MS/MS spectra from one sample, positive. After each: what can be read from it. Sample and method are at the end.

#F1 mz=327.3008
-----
- 83.0859|80 (C6H11+)
- 89.0712|669 (C3H9N2O+)
- 95.0836|121
- 97.1011|59 (C7H13+)
- 104.0698|63 (C4H10NO2+)
- 109.1008|53 (C8H13+)
- 123.1184|47
- 147.1101|63
- 149.1306|55
- 223.1523|47
- 239.2336|72
- 267.1699|52
- 281.2453|107
- 281.2898|53
- 282.2794|619 (C18H36NO+ (CH3NO lost))
- 283.2820|103
- 284.2849|61
- 299.3069|155
- 309.2855|82
- 310.3128|90
- 325.3095|57
- 327.2984|999 (C19H39N2O2+ precursor)
-----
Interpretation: The ion is C19H39N2O2+. Likely class: Carboxylic acids and derivatives. RT = 387 s.
Structure candidates for C19H38N2O2 [M+H]+, most likely first: N-[(2S)-1-amino-1-oxopropan-2-yl]hexadecanamide, CCCCCCCCCCCCCCCC(=O)NC(C)C(N)=O: 0.15 | N-[2-(methylamino)-2-oxoethyl]hexadecanamide, CCCCCCCCCCCCCCCC(=O)NCC(=O)NC: 0.14 | N-[(2S)-1-amino-3-methyl-1-oxobutan-2-yl]tetradecanamide, CCCCCCCCCCCCCC(=O)NC(C(N)=O)C(C)C: 0.06 | something else: 0.65

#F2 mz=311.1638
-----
- 135.0440|244 (C8H7O2+ methylenedioxybenzyl or methoxybenzoyl)
- 136.0443|26
- 146.0722|29
- 161.0954|547 (C11H13O+ (C9H10O2 lost))
- 162.0999|49
- 177.0548|52 (C10H9O3+ (C10H14 lost))
- 311.1641|999 (C20H23O3+ precursor)
-----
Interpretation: Level 2: Avobenzone | C20H22O3 | [M+H]+ | c1(C(=O)CC(=O)c2ccc(C(C)(C)C)cc2)ccc(OC)cc1. Belongs to Linear 1,3-diarylpropanoids. RT = 416 s

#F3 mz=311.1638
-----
- 135.0439|327 (C8H7O2+ methylenedioxybenzyl or methoxybenzoyl)
- 136.0476|29
- 146.0718|32
- 150.0663|28
- 161.0958|470 (C11H13O+ (C9H10O2 lost))
- 162.0973|44
- 311.1640|999 (C20H23O3+ precursor)
-----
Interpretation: [M+H]+, C20H22O3, COc1ccc(C(=O)CC(=O)c2ccc(C(C)(C)C)cc2)cc1, Avobenzone [level 2]. Class: Linear 1,3-diarylpropanoids. RT = 417 s

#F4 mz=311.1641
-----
- 135.0437|400 (C8H7O2+ methylenedioxybenzyl or methoxybenzoyl)
- 136.0478|38
- 146.0750|35
- 161.0953|675 (C11H13O+ (C9H10O2 lost))
- 162.1001|54
- 177.0531|105
- 255.1001|33
- 311.1642|999 (C20H23O3+ precursor)
-----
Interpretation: [M+H]+, C20H22O3, c1(OC)ccc(C(=O)CC(=O)c2ccc(C(C)(C)C)cc2)cc1, Avobenzone [level 2]. (Phenylpropanoids and polyketides > Linear 1,3-diarylpropanoids). RT = 418 s

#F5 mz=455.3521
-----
- 131.0841|8
- 171.1139|8
- 173.1313|20 (C13H17+)
- 175.1089|13
- 191.1757|9
- 209.1291|14
- 233.1555|8
- 271.2059|10 (C19H27O+ (C11H20O2 lost))
- 341.2665|10
- 351.3132|8
- 369.3224|9
- 377.3039|9 (C24H41O3+ (C6H6 lost))
- 419.3272|21
- 420.3353|14
- 421.3453|21
- 437.3404|92 (C30H45O2+ (H2O lost))
- 438.3482|21 (C30H46O2+•)
- 439.3503|17
- 453.2962|16
- 453.3277|14
- 453.3967|8
- 455.3515|999 (C30H47O3+ precursor)
-----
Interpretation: The ion is C30H47O3+. RT = 423 s

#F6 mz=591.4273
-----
- 411.3630|999 (C29H47O+ (C6H12O6 lost))
- 412.3645|320
- 413.3689|61
- 429.3688|56
- 589.4292|170
- 591.4288|95 (C35H59O7+ precursor)
-----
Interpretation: C35H59O7+; most likely C35H58O7 as [M+H]+. No structure assigned. RT = 424 s.
Structure candidates for C35H58O7 [M+H]+, most likely first: CCC(CCC(C)C1CCC2C3C(=O)C=C4CC(OC5OC(CO)C(O)C(O)C5O)CCC4(C)C3CCC12C)C(C)C: 0.47 | something else: 0.53

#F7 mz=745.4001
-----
- 250.0861|41 (C16H12NO2+)
- 384.1952|999 (C26H26NO2+)
- 385.1944|355 (C30H25+)
- 386.2000|41
- 402.2092|50
- 449.3015|293 (C28H42NaO3+)
- 450.3034|75
- 467.3073|45
- 483.3609|62
- 484.3726|45
-----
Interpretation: The ion is C48H54N2NaO4+. Likely class: Benzene and substituted derivatives. RT = 425 s

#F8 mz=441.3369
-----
- 95.0849|52 (C7H11+)
- 109.1016|51 (C8H13+)
- 159.1156|54 (C12H15+)
- 285.1854|47 (C19H25O2+ (C10H20O lost))
- 407.3450|42
- 421.3727|44
- 423.3253|999 (C29H43O2+ (H2O lost))
- 424.3297|267
- 425.3209|74
- 427.3506|42
- 439.2849|44
- 439.3207|140
- 441.3363|986 (C29H45O3+ precursor)
-----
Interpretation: The ion is C29H45O3+. RT = 434 s

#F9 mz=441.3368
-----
- 109.1001|112 (C8H13+)
- 119.0846|150 (C9H11+)
- 133.0989|92
- 149.0940|82
- 187.1172|85
- 191.1789|65 (C14H23+)
- 199.1474|119 (C15H19+)
- 227.1073|53 (C15H15O2+)
- 227.1384|65
- 243.2148|73
- 339.2753|82
- 353.2889|86
- 397.3109|62 (C27H41O2+ (C2H4O lost))
- 403.3443|78
- 405.3121|80
- 423.3261|999 (C29H43O2+ (H2O lost))
- 424.3281|360
- 425.3375|55
- 425.3670|58
- 439.2698|59
- 439.3285|252
- 441.3355|760 (C29H45O3+ precursor)
-----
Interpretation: The ion is C29H45O3+. RT = 435 s

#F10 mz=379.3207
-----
- 81.0702|115 (C6H9+)
- 83.0850|82 (C6H11+)
- 85.0652|70 (C5H9O+)
- 123.1151|119
- 131.0868|70
- 147.1128|102
- 149.0892|105
- 161.1318|227 (C12H17+)
- 163.1469|74 (C12H19+)
- 213.1632|105
- 221.1496|181
- 227.1869|74
- 231.1780|66
- 234.2250|66
- 249.1828|125
- 263.2101|109
- 321.3314|100
- 359.3053|107
- 361.3096|999 (C24H41O2+ (H2O lost))
- 362.3167|245 (C24H42O2+•)
- 363.3213|92
- 377.3380|78
-----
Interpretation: The ion is C24H43O3+. RT = 445 s
